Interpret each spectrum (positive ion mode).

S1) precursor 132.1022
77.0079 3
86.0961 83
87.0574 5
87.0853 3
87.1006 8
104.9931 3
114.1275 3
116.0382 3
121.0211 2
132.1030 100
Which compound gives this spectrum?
C6H14NO2+; most likely C6H13NO2 as [M+H]+. No structure assigned. Observed at 21 s.
Annotated peaks: 86.0961: C5H12N+ loss of CH2O2; 132.1030: precursor
Ranked candidates for C6H13NO2 [M+H]+: 0.34 Leucine, CC(C)CC(N)C(=O)O; 0.04 Isoleucine, CCC(C)C(N)C(=O)O; 0.62 not listed

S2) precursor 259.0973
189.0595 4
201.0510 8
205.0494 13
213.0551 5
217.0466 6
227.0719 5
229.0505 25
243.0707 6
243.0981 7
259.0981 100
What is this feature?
Composition C15H15O4+; not identified further. Observed at 22 s.
Annotated peaks: 205.0494: C11H9O4+ loss of C4H6; 213.0551: C13H9O3+ loss of C2H6O; 227.0719: C14H11O3+ loss of CH4O; 229.0505: C13H9O4+ loss of C2H6; 259.0981: precursor

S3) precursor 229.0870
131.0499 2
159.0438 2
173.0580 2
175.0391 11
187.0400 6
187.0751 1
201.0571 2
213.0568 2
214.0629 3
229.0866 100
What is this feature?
C14H13O3+; most likely C14H12O3 as [M+H]+. No structure assigned. Observed at 23 s.
Annotated peaks: 131.0499: C9H7O+ loss of C5H6O2; 159.0438: C10H7O2+ loss of C4H6O; 175.0391: C10H7O3+ loss of C4H6; 187.0400: C11H7O3+ loss of C3H6; 187.0751: C12H11O2+ loss of C2H2O; 214.0629: C13H10O3+•; 229.0866: precursor
Ranked candidates for C14H12O3 [M+H]+: 0.19 Seselin, CC1(C)C=Cc2c(ccc3ccc(=O)oc23)O1; 0.11 Xanthyletin, CC1(C)C=Cc2cc3ccc(=O)oc3cc2O1; 0.70 not listed

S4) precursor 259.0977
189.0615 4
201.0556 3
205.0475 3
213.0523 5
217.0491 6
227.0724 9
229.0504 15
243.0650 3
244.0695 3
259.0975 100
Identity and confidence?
Composition C15H15O4+; not identified further. Class: Coumarins and derivatives. Observed at 24 s.
Annotated peaks: 201.0556: C12H9O3+ loss of C3H6O; 217.0491: C12H9O4+ loss of C3H6; 229.0504: C13H9O4+ loss of C2H6; 243.0650: C14H11O4+ loss of CH4; 259.0975: precursor
Ranked candidates for C15H14O4 [M+H]+: 0.25 Xanthoxyletin, COc1c2c(cc3oc(=O)ccc13)OC(C)(C)C=C2; 0.07 5-Methoxyseselin, COc1cc2c(c3oc(=O)ccc13)C=CC(C)(C)O2; 0.06 Luvangetin, COc1c2c(cc3ccc(=O)oc13)C=CC(C)(C)O2; 0.05 Alloxanthoxyletin, COc1cc2oc(=O)ccc2c2c1C=CC(C)(C)O2; 0.05 4-methoxy-8,8-dimethylpyrano[2,3-f]chromen-2-one, COc1cc(=O)oc2c3c(ccc12)OC(C)(C)C=C3; 0.52 not listed

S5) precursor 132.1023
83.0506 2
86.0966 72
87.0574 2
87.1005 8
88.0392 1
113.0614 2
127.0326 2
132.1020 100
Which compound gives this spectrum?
C6H14NO2+; most likely C6H13NO2 as [M+H]+. No structure assigned. Observed at 24 s.
Annotated peaks: 86.0966: C5H12N+ loss of CH2O2; 132.1020: precursor
Ranked candidates for C6H13NO2 [M+H]+: 0.49 Leucine, CC(C)CC(N)C(=O)O; 0.06 Isoleucine, CCC(C)C(N)C(=O)O; 0.45 not listed

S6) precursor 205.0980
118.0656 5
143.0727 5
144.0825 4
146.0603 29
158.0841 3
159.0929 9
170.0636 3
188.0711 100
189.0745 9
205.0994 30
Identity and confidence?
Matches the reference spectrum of Tryptophan. Formula C11H12N2O2, ion [M+H]+, structure C(N)(Cc1c[nH]c2ccccc12)C(=O)O. The spectrum does not separate it from O=C(O)CNCc1c[nH]c2ccccc12. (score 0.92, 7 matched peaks). Observed at 82 s.
Annotated peaks: 118.0656: C8H8N+ loss of C3H5NO2; 146.0603: C9H8NO+ loss of C2H5NO; 159.0929: C10H11N2+ loss of CH2O2; 188.0711: C11H10NO2+ loss of NH3; 205.0994: precursor

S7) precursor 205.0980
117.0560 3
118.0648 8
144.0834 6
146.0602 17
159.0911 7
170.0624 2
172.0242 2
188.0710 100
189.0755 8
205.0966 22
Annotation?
Tryptophan, C11H12N2O2, [M+H]+, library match (level 2). SMILES c1cccc2[nH]cc(CC(N)C(=O)O)c12 Could also be O=C(O)CNCc1c[nH]c2ccccc12. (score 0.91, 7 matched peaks). Observed at 85 s.
Annotated peaks: 118.0648: C8H8N+ loss of C3H5NO2; 146.0602: C9H8NO+ loss of C2H5NO; 188.0710: C11H10NO2+ loss of NH3; 205.0966: precursor

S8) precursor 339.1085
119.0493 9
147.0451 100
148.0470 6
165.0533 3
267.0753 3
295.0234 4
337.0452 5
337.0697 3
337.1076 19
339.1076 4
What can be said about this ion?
C16H19O8+; most likely C16H18O8 as [M+H]+. No structure assigned. Observed at 96 s.
Annotated peaks: 119.0493: C8H7O+; 147.0451: C9H7O2+; 339.1076: precursor

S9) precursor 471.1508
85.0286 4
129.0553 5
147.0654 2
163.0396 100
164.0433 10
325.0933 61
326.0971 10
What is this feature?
C21H27O12+; most likely C21H26O12 as [M+H]+. No structure assigned. Observed at 103 s.
Annotated peaks: 129.0553: C6H9O3+; 163.0396: C9H7O3+; 325.0933: C15H17O8+
Ranked candidates for C21H26O12 [M+H]+: 0.43 CC1OC(OCC2OC(Oc3ccc4ccc(=O)oc4c3)C(O)C(O)C2O)C(O)C(O)C1O; 0.06 CC1OC(OC2C(Oc3ccc4ccc(=O)oc4c3)OC(CO)C(O)C2O)C(O)C(O)C1O; 0.51 not listed

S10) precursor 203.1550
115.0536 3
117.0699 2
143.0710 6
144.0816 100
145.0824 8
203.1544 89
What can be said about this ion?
Composition C13H19N2+; not identified further. Observed at 104 s.
Annotated peaks: 144.0816: C10H10N+ loss of C3H9N; 203.1544: precursor
Ranked candidates for C13H19N2 [M]+: 0.30 N,N,N-trimethyltryptamine, C[N+](C)(C)CCc1c[nH]c2ccccc12; 0.70 not listed

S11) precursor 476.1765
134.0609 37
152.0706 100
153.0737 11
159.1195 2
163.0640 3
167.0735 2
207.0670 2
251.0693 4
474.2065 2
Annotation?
Composition C20H30NO12+; not identified further. Observed at 128 s.
Annotated peaks: 134.0609: C8H8NO+; 152.0706: C8H10NO2+

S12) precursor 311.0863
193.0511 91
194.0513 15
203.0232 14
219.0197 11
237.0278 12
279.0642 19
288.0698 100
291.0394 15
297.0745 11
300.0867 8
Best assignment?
Unknown. Observed at 134 s.

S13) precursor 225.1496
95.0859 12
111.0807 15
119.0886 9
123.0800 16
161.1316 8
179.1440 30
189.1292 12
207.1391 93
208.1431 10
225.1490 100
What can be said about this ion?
C13H21O3+; most likely C13H20O3 as [M+H]+. No structure assigned. Observed at 147 s.
Annotated peaks: 95.0859: C7H11+; 111.0807: C7H11O+; 123.0800: C8H11O+; 179.1440: C12H19O+ loss of CH2O2; 207.1391: C13H19O2+ loss of H2O; 225.1490: precursor

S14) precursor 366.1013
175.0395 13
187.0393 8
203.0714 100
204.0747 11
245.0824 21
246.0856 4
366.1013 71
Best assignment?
Composition C17H20NO6S+; not identified further. Observed at 155 s.
Annotated peaks: 175.0395: C10H7O3+; 187.0393: C11H7O3+; 203.0714: C12H11O3+; 245.0824: C14H13O4+; 366.1013: precursor

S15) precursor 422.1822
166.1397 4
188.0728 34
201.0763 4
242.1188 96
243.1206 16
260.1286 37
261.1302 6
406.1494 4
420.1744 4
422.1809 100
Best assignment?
C21H28NO8+; most likely C21H27NO8 as [M+H]+. No structure assigned. Class: Quinolines and derivatives. Observed at 159 s.
Annotated peaks: 201.0763: C9H13O5+; 242.1188: C15H16NO2+; 260.1286: C15H18NO3+; 406.1494: C20H24NO8+ loss of CH4

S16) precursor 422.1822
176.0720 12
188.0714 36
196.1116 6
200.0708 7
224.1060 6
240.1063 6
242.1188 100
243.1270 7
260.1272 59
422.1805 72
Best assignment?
C21H28NO8+; most likely C21H27NO8 as [M+H]+. No structure assigned. Observed at 160 s.
Annotated peaks: 176.0720: C10H10NO2+; 188.0714: C11H10NO2+; 196.1116: C14H14N+; 200.0708: C12H10NO2+; 242.1188: C15H16NO2+; 260.1272: C15H18NO3+; 422.1805: precursor

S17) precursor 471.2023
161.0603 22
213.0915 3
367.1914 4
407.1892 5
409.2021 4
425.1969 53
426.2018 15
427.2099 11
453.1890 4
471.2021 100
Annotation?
[M+H]+ of C26H30O8. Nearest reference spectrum Limonin, C12CC(=O)OCC13C(CC(=O)C1(C)C3CCC3(C)C(c4ccoc4)OC(=O)C4OC431)C(C)(C)O2; the fit is partial, so an isomer is as likely. Observed at 164 s.
Annotated peaks: 161.0603: C10H9O2+; 213.0915: C14H13O2+; 367.1914: C23H27O4+; 409.2021: C25H29O5+ loss of CH2O3; 425.1969: C25H29O6+ loss of CH2O2; 471.2021: precursor

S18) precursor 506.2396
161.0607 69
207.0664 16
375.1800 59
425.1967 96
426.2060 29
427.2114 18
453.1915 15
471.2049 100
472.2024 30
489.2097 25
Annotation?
C26H36NO9+; most likely C26H32O9 as [M+NH4]+. No structure assigned. Observed at 164 s.
Annotated peaks: 161.0607: C10H9O2+; 207.0664: C11H11O4+; 375.1800: C21H27O6+; 425.1967: C25H29O6+ loss of CH7NO3; 426.2060: C25H30O6+•; 427.2114: C25H31O6+ loss of CH5NO3; 453.1915: C26H29O7+ loss of 2 H2O + NH3; 471.2049: C26H31O8+ loss of H2O + NH3
Ranked candidates for C26H32O9 [M+NH4]+: 0.07 Limonoate A-ring-lactone, CC1(C)OC2CC(=O)OCC23C1CC(=O)C1(C)C3CCC(C)(C(O)c2ccoc2)C12OC2C(=O)O; 0.04 CC1(C)OC(=O)CC(O)C2(C)C1CC(=O)C1(C)C2C(O)CC2(C)C(c3ccoc3)OC(=O)C3OC321; 0.89 not listed

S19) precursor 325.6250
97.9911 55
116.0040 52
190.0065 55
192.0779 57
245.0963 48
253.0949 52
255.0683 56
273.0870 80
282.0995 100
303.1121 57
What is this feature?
Unknown. Observed at 165 s.

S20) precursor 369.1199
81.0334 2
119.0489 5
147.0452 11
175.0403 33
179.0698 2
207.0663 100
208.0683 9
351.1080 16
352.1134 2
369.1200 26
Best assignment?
Composition C17H21O9+; not identified further. Observed at 173 s.
Annotated peaks: 119.0489: C8H7O+; 147.0452: C9H7O2+; 175.0403: C10H7O3+; 207.0663: C11H11O4+; 351.1080: C17H19O8+ loss of H2O; 369.1200: precursor

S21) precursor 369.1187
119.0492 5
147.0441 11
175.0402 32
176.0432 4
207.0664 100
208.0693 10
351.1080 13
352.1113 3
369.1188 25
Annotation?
Composition C17H21O9+; not identified further. Observed at 174 s.
Annotated peaks: 119.0492: C8H7O+; 147.0441: C9H7O2+; 175.0402: C10H7O3+; 207.0664: C11H11O4+; 351.1080: C17H19O8+ loss of H2O; 369.1188: precursor

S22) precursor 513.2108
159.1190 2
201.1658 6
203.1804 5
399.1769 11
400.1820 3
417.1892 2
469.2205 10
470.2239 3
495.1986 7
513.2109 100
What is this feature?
Composition C26H34NaO9+; not identified further. Observed at 187 s.
Annotated peaks: 203.1804: C15H23+; 399.1769: C21H28NaO6+; 417.1892: C21H30NaO7+ loss of C5H4O2; 469.2205: C25H34NaO7+ loss of CO2; 495.1986: C26H32NaO8+ loss of H2O; 513.2109: precursor

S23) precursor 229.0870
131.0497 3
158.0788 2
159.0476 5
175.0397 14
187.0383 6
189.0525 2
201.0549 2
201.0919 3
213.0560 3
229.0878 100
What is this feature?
Composition C14H13O3+; not identified further. Class: Coumarins and derivatives. Observed at 192 s.
Annotated peaks: 131.0497: C9H7O+ loss of C5H6O2; 175.0397: C10H7O3+ loss of C4H6; 201.0549: C12H9O3+ loss of C2H4; 201.0919: C13H13O2+ loss of CO; 213.0560: C13H9O3+ loss of CH4; 229.0878: precursor
Ranked candidates: 0.25 Marmesin, CC(C)(O)C1Cc2cc3ccc(=O)oc3cc2O1 as [M+H-H2O]+; 0.12 2-prop-1-en-2-yl-2,3-dihydrofuro[2,3-g]chromen-6-one, C=C(C)C1Cc2cc3oc(=O)ccc3cc2O1 as [M+H]+; 0.09 angenomalin, C=C(C)C1Cc2c(ccc3ccc(=O)oc23)O1 as [M+H]+; 0.54 not listed

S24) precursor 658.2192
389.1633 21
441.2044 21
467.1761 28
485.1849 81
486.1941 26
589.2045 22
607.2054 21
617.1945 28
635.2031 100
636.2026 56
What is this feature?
Unknown. Observed at 211 s.

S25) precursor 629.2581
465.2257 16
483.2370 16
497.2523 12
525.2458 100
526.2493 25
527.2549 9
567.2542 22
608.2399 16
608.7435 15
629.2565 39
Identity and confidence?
C31H42NaO12+; most likely C31H42O12 as [M+Na]+. No structure assigned. Observed at 226 s.
Annotated peaks: 525.2458: C28H38NaO8+; 629.2565: precursor

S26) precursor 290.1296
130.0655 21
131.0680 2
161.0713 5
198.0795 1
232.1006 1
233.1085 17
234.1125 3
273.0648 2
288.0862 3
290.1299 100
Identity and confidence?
C18H16N3O+; most likely C18H15N3O as [M+H]+. No structure assigned. Observed at 229 s.
Annotated peaks: 130.0655: C9H8N+; 161.0713: C9H9N2O+; 233.1085: C16H13N2+ loss of C2H3NO; 290.1299: precursor

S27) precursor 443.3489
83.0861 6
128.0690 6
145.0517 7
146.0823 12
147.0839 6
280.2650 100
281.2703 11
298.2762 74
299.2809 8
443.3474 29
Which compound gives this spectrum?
C24H47N2O5+; most likely C24H46N2O5 as [M+H]+. No structure assigned. Class: Organooxygen compounds. Observed at 231 s.
Annotated peaks: 83.0861: C6H11+; 146.0823: C6H12NO3+; 280.2650: C18H34NO+; 298.2762: C18H36NO2+; 443.3474: precursor
Ranked candidates for C24H46N2O5 [M+H]+: 0.46 CCC1CCCC(C)CCC(OC2OC(C)C(O)C(N)C2O)C(CC)CCCNC1=O; 0.13 CCC1CCCC(CC)C(=O)NCCCC(C)C(OC2OC(C)C(O)C(N)C2O)CC1; 0.06 CCC1CCCC(C)C(=O)NCCCC(CC)C(OC2OC(C)C(O)C(N)C2O)CC1; 0.35 not listed

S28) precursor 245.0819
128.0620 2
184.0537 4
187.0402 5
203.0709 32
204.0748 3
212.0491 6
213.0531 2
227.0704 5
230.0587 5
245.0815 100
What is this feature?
C14H13O4+; most likely C14H12O4 as [M+H]+. No structure assigned. Observed at 232 s.
Annotated peaks: 187.0402: C11H7O3+ loss of C3H6O; 203.0709: C12H11O3+ loss of C2H2O; 227.0704: C14H11O3+ loss of H2O; 230.0587: C13H10O4+•; 245.0815: precursor
Ranked candidates for C14H12O4 [M+H]+: 0.12 7-methoxy-8-[(E)-3-oxobut-1-enyl]chromen-2-one, COc1ccc2ccc(=O)oc2c1C=CC(C)=O; 0.07 Suberenone, COc1cc2oc(=O)ccc2cc1C=CC(C)=O; 0.81 not listed

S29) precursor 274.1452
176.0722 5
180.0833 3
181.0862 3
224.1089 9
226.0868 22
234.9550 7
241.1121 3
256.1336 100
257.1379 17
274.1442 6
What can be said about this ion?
C16H20NO3+; most likely C16H19NO3 as [M+H]+. No structure assigned. Class: Quinolines and derivatives. Observed at 265 s.
Annotated peaks: 176.0722: C10H10NO2+ loss of C6H10O; 224.1089: C15H14NO+ loss of CH6O2; 226.0868: C14H12NO2+ loss of C2H8O; 256.1336: C16H18NO2+ loss of H2O; 274.1442: precursor
Ranked candidates for C16H19NO3 [M+H]+: 0.45 COc1c(C=CC(C)(C)O)c(=O)n(C)c2ccccc12; 0.55 not listed

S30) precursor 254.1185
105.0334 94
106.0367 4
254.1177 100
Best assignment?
Composition C16H16NO2+; not identified further. Observed at 267 s.
Annotated peaks: 105.0334: C7H5O+; 254.1177: precursor

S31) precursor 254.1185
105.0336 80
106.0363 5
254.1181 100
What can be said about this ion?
Composition C16H16NO2+; not identified further. Observed at 268 s.
Annotated peaks: 105.0336: C7H5O+; 254.1181: precursor

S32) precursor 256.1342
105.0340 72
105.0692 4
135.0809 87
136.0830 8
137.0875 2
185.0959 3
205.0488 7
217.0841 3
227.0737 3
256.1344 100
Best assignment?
Composition C16H18NO2+; not identified further. Observed at 280 s.
Annotated peaks: 105.0340: C7H5O+; 135.0809: C9H11O+; 256.1344: precursor

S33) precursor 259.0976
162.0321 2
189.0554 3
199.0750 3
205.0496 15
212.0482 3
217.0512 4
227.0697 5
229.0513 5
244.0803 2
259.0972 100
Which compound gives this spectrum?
Composition C15H15O4+; not identified further. Observed at 282 s.
Annotated peaks: 162.0321: C9H6O3+•; 189.0554: C11H9O3+ loss of C4H6O; 199.0750: C13H11O2+ loss of C2H4O2; 205.0496: C11H9O4+ loss of C4H6; 212.0482: C13H8O3+•; 217.0512: C12H9O4+ loss of C3H6; 227.0697: C14H11O3+ loss of CH4O; 229.0513: C13H9O4+ loss of C2H6; 259.0972: precursor

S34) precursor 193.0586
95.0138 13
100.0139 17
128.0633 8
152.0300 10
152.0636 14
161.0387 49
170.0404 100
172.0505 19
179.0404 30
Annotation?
No annotation. Observed at 283 s.

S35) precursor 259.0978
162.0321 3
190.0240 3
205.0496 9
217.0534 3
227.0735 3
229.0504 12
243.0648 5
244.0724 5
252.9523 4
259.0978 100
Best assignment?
Composition C15H15O4+; not identified further. Class: Coumarins and derivatives. Observed at 305 s.
Annotated peaks: 162.0321: C9H6O3+•; 205.0496: C11H9O4+ loss of C4H6; 229.0504: C13H9O4+ loss of C2H6; 243.0648: C14H11O4+ loss of CH4; 244.0724: C14H12O4+•; 259.0978: precursor
Ranked candidates for C15H14O4 [M+H]+: 0.05 Luvangetin, COc1c2c(cc3ccc(=O)oc13)C=CC(C)(C)O2; 0.05 Xanthoxyletin, COc1c2c(cc3oc(=O)ccc13)OC(C)(C)C=C2; 0.05 Alloxanthoxyletin, COc1cc2oc(=O)ccc2c2c1C=CC(C)(C)O2; 0.03 5-methoxy-2,2-dimethylpyrano[3,2-h]chromen-9-one, COc1cc2ccc(=O)oc2c2c1C=CC(C)(C)O2; 0.82 not listed

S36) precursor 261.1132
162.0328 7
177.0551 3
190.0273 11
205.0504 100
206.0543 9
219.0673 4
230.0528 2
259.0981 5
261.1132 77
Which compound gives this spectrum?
C15H17O4+; most likely C15H16O4 as [M+H]+. No structure assigned. Class: Coumarins and derivatives. Observed at 306 s.
Annotated peaks: 190.0273: C10H6O4+•; 205.0504: C11H9O4+ loss of C4H8; 261.1132: precursor

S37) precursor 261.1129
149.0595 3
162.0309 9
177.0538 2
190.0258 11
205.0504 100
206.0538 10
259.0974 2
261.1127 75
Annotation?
C15H17O4+; most likely C15H16O4 as [M+H]+. No structure assigned. Observed at 307 s.
Annotated peaks: 190.0258: C10H6O4+•; 205.0504: C11H9O4+ loss of C4H8; 261.1127: precursor

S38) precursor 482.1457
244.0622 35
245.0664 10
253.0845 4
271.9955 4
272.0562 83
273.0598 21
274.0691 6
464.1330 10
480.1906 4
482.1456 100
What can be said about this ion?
C25H24NO9+; most likely C25H23NO9 as [M+H]+. No structure assigned. Observed at 315 s.
Annotated peaks: 244.0622: C13H10NO4+; 272.0562: C14H10NO5+; 464.1330: C25H22NO8+ loss of H2O; 482.1456: precursor

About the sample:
Species: Citrus sinensis
MS platform: maXis 4G
Preparation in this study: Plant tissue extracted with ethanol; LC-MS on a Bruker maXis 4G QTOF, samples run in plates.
Material: Roots
Strain: Hamlin
Hlb disease rating: 1
Genotype: rootstock: Swingle
Title: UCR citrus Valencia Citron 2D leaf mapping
